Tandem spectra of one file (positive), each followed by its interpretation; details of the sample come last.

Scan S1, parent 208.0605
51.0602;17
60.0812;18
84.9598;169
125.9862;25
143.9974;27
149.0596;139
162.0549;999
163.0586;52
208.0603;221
C10H10NO4+; most likely C10H9NO4 as [M+H]+. No structure assigned. Retention 127 s.

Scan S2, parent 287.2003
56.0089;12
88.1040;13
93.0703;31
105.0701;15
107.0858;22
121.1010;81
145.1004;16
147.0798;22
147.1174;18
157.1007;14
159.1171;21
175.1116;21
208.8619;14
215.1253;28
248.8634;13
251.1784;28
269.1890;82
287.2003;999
Fragment formulas: 269.1890 C19H25O+, 251.1784 C19H23+, 147.0798 C10H11O+, 121.1010 C9H13+, 107.0858 C8H11+, 93.0703 C7H9+. Composition C19H27O2+; not identified further. Class: Steroids and steroid derivatives. Retention 172 s.
Ranked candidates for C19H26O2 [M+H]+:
- C=C1CC2=CC(=O)CCC2C2CCC3(C)C(O)CCC3C12: 11%
- CC12C=CCC1C1CC(=O)C3CC(=O)CCC3(C)C1CC2: 11%
- 6-Dehydrotestosterone, CC12CCC(=O)C=C1C=CC1C2CCC2(C)C(O)CCC12: 11%
- CC1=C2CCC3C(CC(=O)C4CC(=O)CCC43C)C2CC1: 7%
- not listed: 60%

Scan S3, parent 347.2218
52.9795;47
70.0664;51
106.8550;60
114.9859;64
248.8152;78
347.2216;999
No confident match or formula. Retention 195 s.

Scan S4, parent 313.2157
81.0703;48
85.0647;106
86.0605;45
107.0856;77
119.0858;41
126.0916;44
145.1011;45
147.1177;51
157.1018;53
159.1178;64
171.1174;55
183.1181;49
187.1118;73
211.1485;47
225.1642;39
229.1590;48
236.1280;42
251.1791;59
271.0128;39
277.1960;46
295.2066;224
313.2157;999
Peaks explained: 295.2066 C21H27O+, 107.0856 C8H11+, 85.0647 C5H9O+. Composition C21H29O2+; not identified further. Class: Steroids and steroid derivatives. Retention 200 s.

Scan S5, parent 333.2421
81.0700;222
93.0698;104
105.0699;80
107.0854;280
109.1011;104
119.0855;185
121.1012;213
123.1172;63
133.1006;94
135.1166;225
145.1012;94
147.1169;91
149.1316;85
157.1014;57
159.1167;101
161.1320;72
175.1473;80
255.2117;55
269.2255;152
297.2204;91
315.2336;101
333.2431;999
C21H33O3+; most likely C21H32O3 as [M+H]+. No structure assigned. Class: Steroids and steroid derivatives. Retention 210 s.
Ranked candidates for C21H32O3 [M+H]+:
- CC12CCC3C(CCC4CC(O)CCC43C)C1CC=C2C(=O)CO (in silico): 10%
- Alfaxalone, CC(=O)C1CCC2C3CCC4CC(O)CCC4(C)C3C(=O)CC12C: 7%
- CC(=O)C1=CC(O)C2C3CCC4CC(O)CCC4(C)C3CCC12C: 6%
- CC(=O)C1CC2C3CCC4CC(O)CCC4(C)C3CCC2(C)C1=O: 4%
- CC(=O)C12OC1CC1C3CCC4CC(O)CCC4(C)C3CCC12C: 3%
- not listed: 70%

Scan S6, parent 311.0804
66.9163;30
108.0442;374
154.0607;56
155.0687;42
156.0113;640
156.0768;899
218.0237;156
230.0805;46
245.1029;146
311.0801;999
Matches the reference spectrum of Sulfadimethoxine. Formula C12H14N4O4S, ion [M+H]+, structure COc1cc(NS(=O)(=O)c2ccc(N)cc2)nc(OC)n1. (Benzenoids / Benzene and substituted derivatives). Retention 228 s.

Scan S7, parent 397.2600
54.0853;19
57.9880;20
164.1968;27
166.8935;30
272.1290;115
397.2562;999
Not annotated. Retention 229 s.

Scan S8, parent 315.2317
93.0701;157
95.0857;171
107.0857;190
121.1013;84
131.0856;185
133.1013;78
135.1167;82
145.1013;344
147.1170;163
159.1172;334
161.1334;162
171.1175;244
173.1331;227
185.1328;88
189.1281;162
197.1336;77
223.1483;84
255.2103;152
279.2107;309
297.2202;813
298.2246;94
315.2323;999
Fragment formulas: 297.2202 C21H29O+, 279.2107 C21H27+, 173.1331 C13H17+, 171.1175 C13H15+, 159.1172 C12H15+, 145.1013 C11H13+. Composition C21H31O2+; not identified further. Class: Steroids and steroid derivatives. Retention 240 s.
Ranked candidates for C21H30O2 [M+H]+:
- CC(=O)C1CCC2=C3CC=C4CC(O)CCC4(C)C3CCC21C: 24%
- not listed: 76%

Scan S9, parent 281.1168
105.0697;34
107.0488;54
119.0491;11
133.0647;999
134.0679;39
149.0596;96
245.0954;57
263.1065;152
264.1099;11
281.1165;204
Assigned ions: 263.1065 C18H15O2+, 149.0596 C9H9O2+, 133.0647 C9H9O+. Composition C18H17O3+; not identified further. Class: Furanoid lignans. Retention 256 s.

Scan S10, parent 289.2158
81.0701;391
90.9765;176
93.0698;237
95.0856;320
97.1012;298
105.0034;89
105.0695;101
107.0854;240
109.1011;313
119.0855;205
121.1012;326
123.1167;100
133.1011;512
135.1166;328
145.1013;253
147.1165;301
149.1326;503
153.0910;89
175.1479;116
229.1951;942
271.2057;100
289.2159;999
Assigned ions: 229.1951 C17H25+, 149.1326 C11H17+, 135.1166 C10H15+, 133.1011 C10H13+, 121.1012 C9H13+, 81.0701 C6H9+. Composition C19H29O2+; not identified further. Retention 256 s.

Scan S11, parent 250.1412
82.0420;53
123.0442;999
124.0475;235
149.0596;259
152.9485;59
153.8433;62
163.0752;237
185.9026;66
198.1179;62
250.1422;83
Unknown. Retention 265 s.

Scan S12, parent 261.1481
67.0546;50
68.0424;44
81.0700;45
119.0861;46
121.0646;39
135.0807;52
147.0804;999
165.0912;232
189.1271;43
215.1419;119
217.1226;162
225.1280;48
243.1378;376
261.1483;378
Composition C16H21O3+; not identified further. Retention 273 s.

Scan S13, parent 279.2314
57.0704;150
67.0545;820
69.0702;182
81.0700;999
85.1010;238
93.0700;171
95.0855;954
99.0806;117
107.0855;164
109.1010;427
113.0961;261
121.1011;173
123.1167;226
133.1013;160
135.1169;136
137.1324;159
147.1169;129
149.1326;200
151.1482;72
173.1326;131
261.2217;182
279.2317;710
Peaks explained: 113.0961 C7H13O+, 109.1010 C8H13+, 95.0855 C7H11+, 85.1010 C6H13+, 81.0700 C6H9+, 67.0545 C5H7+. Composition C18H31O2+; not identified further. Retention 274 s.

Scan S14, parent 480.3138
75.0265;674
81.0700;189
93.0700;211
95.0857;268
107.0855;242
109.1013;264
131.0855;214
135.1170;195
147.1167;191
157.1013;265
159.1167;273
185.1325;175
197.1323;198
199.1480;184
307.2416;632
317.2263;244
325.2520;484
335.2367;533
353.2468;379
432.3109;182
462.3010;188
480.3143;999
Composition C27H46NO4S+; not identified further. Class: Steroids and steroid derivatives. Retention 283 s.

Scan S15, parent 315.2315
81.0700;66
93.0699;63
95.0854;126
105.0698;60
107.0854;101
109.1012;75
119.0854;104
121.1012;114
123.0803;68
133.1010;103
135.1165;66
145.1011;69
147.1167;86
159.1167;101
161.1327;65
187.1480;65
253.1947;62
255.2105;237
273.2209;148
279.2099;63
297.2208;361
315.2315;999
Composition C21H31O2+; not identified further. Retention 287 s.

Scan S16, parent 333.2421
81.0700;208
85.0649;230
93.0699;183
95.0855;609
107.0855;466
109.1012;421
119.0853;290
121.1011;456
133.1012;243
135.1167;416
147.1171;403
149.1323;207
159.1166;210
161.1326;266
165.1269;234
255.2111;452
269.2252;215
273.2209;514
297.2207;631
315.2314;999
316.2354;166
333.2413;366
Assigned ions: 315.2314 C21H31O2+, 297.2207 C21H29O+, 95.0855 C7H11+. C21H33O3+; most likely C21H32O3 as [M+H]+. No structure assigned. Retention 287 s.
Ranked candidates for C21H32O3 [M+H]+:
- Alfaxalone, CC(=O)C1CCC2C3CCC4CC(O)CCC4(C)C3C(=O)CC12C: 24%
- CC(=O)C1CCC2C3CCC4CCC(O)CC4(C)C3C(=O)CC12C: 6%
- CC(=O)C1CCC2C3CCC4CCCC(O)C4(C)C3C(=O)CC12C: 5%
- CC(=O)C1CCC2C3CCC4CC(O)C(=O)CC4(C)C3CCC12C: 5%
- CC(=O)C1CCC2(C)C(CCC3C4CCC(=O)OC4(C)CCC32)C1 (in silico): 3%
- not listed: 57%

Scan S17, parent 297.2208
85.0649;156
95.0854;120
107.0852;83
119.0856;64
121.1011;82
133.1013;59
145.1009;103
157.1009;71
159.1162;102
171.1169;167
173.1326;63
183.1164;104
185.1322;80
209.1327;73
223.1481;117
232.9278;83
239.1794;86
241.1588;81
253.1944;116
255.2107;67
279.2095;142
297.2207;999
Composition C21H29O+; not identified further. Class: Steroids and steroid derivatives. Retention 287 s.

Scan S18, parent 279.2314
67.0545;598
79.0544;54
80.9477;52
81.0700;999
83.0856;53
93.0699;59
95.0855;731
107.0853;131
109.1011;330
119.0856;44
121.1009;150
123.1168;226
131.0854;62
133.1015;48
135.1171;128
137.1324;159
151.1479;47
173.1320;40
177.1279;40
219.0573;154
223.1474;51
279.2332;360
Composition C18H31O2+; not identified further. Class: Fatty Acyls. Retention 289 s.

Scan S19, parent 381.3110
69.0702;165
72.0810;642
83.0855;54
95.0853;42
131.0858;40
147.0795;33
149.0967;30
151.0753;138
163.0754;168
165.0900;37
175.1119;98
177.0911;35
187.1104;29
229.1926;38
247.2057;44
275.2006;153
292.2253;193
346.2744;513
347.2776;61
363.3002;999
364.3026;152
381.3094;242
C22H41N2O3+; most likely C22H40N2O3 as [M+H]+. No structure assigned. Retention 295 s.

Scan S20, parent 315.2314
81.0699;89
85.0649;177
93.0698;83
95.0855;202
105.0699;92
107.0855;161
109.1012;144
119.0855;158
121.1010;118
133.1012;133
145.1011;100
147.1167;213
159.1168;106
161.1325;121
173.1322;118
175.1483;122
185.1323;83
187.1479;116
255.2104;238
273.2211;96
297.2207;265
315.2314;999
Main product ions: 297.2207 C21H29O+, 255.2104 C19H27+, 147.1167 C11H15+, 95.0855 C7H11+. Composition C21H31O2+; not identified further. Class: Steroids and steroid derivatives. Retention 302 s.

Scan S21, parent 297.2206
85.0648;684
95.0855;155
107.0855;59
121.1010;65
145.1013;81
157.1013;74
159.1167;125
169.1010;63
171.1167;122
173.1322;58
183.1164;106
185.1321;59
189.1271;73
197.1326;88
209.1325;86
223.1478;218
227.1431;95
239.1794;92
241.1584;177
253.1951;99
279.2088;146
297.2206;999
Assigned ions: 223.1478 C17H19+, 85.0648 C5H9O+. Composition C21H29O+; not identified further. Class: Steroids and steroid derivatives. Retention 303 s.

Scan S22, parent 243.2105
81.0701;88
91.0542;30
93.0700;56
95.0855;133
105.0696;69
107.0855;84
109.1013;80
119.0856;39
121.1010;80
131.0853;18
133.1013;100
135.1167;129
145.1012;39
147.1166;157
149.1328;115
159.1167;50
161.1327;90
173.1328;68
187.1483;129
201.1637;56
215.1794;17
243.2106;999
Fragment formulas: 187.1483 C14H19+, 147.1166 C11H15+, 95.0855 C7H11+. Composition C18H27+; not identified further. Retention 308 s.

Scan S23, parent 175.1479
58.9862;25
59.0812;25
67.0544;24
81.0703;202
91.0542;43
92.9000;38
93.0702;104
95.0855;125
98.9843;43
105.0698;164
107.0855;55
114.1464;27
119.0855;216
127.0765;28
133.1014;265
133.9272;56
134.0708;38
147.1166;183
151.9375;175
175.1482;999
Composition C13H19+; not identified further. Retention 321 s.

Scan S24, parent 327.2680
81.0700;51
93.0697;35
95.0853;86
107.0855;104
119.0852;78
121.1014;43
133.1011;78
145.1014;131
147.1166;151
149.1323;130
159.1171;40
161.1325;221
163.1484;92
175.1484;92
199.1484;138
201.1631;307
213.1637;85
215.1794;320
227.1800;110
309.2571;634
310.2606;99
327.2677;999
Composition C23H35O+; not identified further. Class: Steroids and steroid derivatives. Retention 325 s.
Ranked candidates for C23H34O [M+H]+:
- C=C1C=CCC23CCC4C(CCC5CC(O)CCC54C)C2CCC13: 7%
- C#CC(C)C1CCC2C3CC=C4CC(O)CCC4(C)C3CCC12C: 6%
- CC1CC(O)CC2CCC3=C4CCC5CCCCC5C4=CCC3C12: 3%
- not listed: 84%

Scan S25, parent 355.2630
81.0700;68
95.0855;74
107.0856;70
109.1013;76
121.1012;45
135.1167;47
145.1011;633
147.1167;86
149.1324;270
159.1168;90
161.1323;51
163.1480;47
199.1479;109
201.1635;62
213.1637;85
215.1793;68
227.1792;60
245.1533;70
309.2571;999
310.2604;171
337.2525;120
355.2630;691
Composition C24H35O2+; not identified further. Class: Steroids and steroid derivatives. Retention 326 s.

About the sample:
Species: Rattus
Instrument: Q Exactive
Preparation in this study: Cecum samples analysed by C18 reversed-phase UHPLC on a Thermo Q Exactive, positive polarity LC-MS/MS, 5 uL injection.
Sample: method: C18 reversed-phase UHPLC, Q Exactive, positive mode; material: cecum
Data set: SEED - Rat Cecum
